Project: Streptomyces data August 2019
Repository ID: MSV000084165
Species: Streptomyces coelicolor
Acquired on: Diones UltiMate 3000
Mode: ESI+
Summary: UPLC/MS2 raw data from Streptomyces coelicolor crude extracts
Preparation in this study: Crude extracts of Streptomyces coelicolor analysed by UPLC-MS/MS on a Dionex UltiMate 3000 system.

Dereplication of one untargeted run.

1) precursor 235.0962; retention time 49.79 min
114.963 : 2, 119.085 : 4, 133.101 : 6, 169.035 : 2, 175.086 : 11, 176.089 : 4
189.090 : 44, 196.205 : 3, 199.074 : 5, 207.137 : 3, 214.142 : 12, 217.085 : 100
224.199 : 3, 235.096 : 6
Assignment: C13H15O4+; most likely C13H14O4 as [M+H]+. No structure assigned. Confidence 0.93.

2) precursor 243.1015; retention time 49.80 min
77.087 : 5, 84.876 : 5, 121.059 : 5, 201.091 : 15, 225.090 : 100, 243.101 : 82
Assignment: C15H15O3+; most likely C15H14O3 as [M+H]+. No structure assigned. Confidence 0.84.
Structure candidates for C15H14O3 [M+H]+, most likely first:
  alpha-Lapachone, CC1(C)CCC2=C(O1)C(=O)c1ccccc1C2=O: 0.34
  3,3-dimethyl-2,4-dihydrobenzo[g]chromene-5,10-dione, CC1(C)COC2=C(C1)C(=O)c1ccccc1C2=O: 0.04
  other: 0.62

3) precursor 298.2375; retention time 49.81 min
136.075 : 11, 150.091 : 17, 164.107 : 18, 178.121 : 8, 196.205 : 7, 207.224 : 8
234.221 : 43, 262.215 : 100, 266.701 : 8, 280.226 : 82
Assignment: C17H32NO3+; most likely C17H31NO3 as [M+H]+. No structure assigned. Confidence 0.77.

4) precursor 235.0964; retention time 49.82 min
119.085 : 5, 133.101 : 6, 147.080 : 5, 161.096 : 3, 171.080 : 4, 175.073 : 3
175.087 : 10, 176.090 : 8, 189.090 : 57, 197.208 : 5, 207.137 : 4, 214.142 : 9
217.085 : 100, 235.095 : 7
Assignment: C13H15O4+; most likely C13H14O4 as [M+H]+. No structure assigned. Confidence 0.92.

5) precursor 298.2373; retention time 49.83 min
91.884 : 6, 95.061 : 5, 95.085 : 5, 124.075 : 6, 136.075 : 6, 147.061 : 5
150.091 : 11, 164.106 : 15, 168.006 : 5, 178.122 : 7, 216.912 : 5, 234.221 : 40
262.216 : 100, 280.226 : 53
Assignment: C17H32NO3+; most likely C17H31NO3 as [M+H]+. No structure assigned. Confidence 0.76.

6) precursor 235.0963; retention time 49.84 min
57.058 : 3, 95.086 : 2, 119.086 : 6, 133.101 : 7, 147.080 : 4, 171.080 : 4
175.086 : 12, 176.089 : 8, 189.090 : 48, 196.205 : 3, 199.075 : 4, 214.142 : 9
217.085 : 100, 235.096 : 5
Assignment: C13H15O4+; most likely C13H14O4 as [M+H]+. No structure assigned. Confidence 0.93.

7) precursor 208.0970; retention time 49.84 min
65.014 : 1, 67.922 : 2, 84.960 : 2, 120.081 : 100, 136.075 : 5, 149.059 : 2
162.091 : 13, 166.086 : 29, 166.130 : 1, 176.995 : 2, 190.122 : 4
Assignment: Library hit: N-acetylphenylalanine; C11H13NO3; [M+H]+; CC(=O)NC(Cc1ccccc1)C(=O)O.

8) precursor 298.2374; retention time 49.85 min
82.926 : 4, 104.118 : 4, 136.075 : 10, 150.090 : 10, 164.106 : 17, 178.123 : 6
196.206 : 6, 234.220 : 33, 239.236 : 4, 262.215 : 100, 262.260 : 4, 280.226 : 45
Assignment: C17H32NO3+; most likely C17H31NO3 as [M+H]+. No structure assigned. Confidence 0.77.

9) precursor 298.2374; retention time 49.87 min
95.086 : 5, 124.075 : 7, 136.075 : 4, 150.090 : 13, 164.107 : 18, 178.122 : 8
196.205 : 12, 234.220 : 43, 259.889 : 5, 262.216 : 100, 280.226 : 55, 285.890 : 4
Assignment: C17H32NO3+; most likely C17H31NO3 as [M+H]+. No structure assigned. Confidence 0.77.

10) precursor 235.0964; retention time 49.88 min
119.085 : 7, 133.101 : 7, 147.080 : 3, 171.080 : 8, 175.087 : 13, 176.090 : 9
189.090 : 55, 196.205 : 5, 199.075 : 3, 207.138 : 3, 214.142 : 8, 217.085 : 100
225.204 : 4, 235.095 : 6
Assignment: C13H15O4+; most likely C13H14O4 as [M+H]+. No structure assigned. Confidence 0.92.

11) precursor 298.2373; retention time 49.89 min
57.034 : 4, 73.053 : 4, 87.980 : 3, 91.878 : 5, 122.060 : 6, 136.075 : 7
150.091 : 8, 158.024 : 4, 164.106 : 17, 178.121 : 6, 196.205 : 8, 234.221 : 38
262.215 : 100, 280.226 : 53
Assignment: C17H32NO3+; most likely C17H31NO3 as [M+H]+. No structure assigned. Confidence 0.77.

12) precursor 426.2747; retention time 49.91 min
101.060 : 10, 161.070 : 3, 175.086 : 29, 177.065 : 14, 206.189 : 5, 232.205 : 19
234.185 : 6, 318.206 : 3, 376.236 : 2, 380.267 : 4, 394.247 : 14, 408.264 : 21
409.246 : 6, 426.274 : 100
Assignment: C25H36N3O3+ fits the precursor and fragments; [M+H]+ of C25H35N3O3. Structure not assigned.

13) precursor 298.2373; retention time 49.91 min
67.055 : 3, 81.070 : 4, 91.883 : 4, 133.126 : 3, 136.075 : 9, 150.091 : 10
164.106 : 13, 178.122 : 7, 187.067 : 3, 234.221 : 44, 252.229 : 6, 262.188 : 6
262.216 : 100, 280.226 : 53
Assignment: C17H32NO3+; most likely C17H31NO3 as [M+H]+. No structure assigned. Confidence 0.76.

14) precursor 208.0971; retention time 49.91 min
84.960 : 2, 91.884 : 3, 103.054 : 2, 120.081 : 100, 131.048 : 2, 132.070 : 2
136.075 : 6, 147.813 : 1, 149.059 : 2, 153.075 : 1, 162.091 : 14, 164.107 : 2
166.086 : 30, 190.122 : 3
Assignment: [M+H]+, C11H13NO3, CC(=O)NC(Cc1ccccc1)C(=O)O, N-acetylphenylalanine [level 2]

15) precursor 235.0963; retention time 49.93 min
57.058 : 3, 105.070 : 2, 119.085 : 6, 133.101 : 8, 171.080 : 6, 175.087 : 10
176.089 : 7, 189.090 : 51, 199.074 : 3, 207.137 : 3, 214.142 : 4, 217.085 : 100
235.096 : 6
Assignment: C13H15O4+; most likely C13H14O4 as [M+H]+. No structure assigned. Confidence 0.94.

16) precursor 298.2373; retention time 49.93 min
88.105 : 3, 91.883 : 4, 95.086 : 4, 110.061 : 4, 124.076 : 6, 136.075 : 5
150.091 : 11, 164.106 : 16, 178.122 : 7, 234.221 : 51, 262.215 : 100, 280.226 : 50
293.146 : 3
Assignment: C17H32NO3+; most likely C17H31NO3 as [M+H]+. No structure assigned. Confidence 0.77.

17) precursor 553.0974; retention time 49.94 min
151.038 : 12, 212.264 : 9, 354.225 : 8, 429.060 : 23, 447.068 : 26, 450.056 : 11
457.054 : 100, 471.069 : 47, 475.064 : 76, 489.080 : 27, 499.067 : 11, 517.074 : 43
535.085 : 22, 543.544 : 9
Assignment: Tentative composition C27H21O13+. Confidence 0.51.

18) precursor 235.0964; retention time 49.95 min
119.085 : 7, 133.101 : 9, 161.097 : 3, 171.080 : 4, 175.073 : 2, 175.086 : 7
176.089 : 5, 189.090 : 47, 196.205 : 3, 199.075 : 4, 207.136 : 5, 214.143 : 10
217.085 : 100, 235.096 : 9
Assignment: C13H15O4+; most likely C13H14O4 as [M+H]+. No structure assigned. Confidence 0.93.

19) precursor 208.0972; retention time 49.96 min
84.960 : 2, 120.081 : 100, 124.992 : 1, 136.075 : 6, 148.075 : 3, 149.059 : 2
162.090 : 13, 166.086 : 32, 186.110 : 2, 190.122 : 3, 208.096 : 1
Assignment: Neutral formula C11H13NO3 ([M+H]+); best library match N-acetylphenylalanine, SMILES CC(=O)NC(Cc1ccccc1)C(=O)O.

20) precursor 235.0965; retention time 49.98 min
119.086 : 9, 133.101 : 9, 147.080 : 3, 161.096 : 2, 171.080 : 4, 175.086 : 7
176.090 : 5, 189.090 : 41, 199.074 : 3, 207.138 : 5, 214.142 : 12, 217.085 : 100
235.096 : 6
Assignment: C13H15O4+; most likely C13H14O4 as [M+H]+. No structure assigned. Confidence 0.93.

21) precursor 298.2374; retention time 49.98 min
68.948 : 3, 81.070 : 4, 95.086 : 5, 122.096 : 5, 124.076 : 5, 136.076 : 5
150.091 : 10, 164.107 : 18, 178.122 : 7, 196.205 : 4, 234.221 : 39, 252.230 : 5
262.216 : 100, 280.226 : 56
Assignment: C17H32NO3+; most likely C17H31NO3 as [M+H]+. No structure assigned. Confidence 0.77.

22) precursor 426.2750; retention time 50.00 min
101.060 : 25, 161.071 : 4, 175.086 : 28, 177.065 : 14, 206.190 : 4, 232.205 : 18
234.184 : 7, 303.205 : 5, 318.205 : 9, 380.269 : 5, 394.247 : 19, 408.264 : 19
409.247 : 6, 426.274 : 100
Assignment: C25H36N3O3+; most likely C25H35N3O3 as [M+H]+. No structure assigned. Confidence 0.86.

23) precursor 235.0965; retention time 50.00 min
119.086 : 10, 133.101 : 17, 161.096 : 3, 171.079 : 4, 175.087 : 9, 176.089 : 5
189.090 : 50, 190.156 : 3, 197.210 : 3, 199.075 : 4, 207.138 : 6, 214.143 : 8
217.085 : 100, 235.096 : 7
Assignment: C13H15O4+; most likely C13H14O4 as [M+H]+. No structure assigned. Confidence 0.92.

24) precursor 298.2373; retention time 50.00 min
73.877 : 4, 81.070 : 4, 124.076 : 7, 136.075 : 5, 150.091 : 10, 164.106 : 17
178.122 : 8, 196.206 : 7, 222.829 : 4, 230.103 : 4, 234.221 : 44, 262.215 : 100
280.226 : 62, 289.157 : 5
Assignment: C17H32NO3+; most likely C17H31NO3 as [M+H]+. No structure assigned. Confidence 0.77.

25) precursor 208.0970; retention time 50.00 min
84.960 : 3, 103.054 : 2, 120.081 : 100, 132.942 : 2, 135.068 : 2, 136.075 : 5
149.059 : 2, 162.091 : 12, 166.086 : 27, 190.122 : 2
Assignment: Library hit: N-acetylphenylalanine; C11H13NO3; [M+H]+; CC(=O)NC(Cc1ccccc1)C(=O)O.

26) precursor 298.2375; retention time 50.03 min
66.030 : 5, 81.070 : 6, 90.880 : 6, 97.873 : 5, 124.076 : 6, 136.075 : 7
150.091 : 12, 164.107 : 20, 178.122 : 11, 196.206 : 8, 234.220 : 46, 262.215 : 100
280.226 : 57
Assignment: C17H32NO3+; most likely C17H31NO3 as [M+H]+. No structure assigned. Confidence 0.77.

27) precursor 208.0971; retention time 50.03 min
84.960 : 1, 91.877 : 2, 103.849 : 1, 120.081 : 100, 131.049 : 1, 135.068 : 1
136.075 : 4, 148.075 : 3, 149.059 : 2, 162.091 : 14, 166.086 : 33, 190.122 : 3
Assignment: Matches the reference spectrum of N-acetylphenylalanine. Formula C11H13NO3, ion [M+H]+, structure CC(=O)NC(Cc1ccccc1)C(=O)O.

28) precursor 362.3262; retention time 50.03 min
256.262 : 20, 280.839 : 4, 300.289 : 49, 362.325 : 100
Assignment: Composition C20H44NO4+; not identified further. Confidence 0.94.
Structure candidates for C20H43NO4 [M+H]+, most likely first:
  CCCCCCCCCCCCN(CCOCCO)CCOCCO: 0.15
  CC(C)CCCCCCCCCCOCCC[N+]([O-])(CCO)CCO: 0.03
  other: 0.82

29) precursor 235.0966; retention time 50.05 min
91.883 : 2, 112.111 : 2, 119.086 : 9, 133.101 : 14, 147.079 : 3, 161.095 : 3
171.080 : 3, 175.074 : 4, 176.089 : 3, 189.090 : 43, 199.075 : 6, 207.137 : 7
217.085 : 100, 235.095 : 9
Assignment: C13H15O4+; most likely C13H14O4 as [M+H]+. No structure assigned. Confidence 0.94.

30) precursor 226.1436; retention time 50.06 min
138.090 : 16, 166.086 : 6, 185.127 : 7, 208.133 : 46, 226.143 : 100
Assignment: C12H20NO3+; most likely C12H19NO3 as [M+H]+. No structure assigned. Confidence 0.97.
